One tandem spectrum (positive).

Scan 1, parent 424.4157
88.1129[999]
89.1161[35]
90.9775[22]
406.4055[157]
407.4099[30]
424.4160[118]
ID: The ion is C27H54NO2+. Confidence 0.93. RT = 8.4 min.
Fragment ions: 424.4160: C27H54NO2+ precursor; 406.4055: C27H52NO+ loss of H2O; 88.1129: C5H14N+

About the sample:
Source: Homo sapiens
Instrument: Q-Exactive
Preparation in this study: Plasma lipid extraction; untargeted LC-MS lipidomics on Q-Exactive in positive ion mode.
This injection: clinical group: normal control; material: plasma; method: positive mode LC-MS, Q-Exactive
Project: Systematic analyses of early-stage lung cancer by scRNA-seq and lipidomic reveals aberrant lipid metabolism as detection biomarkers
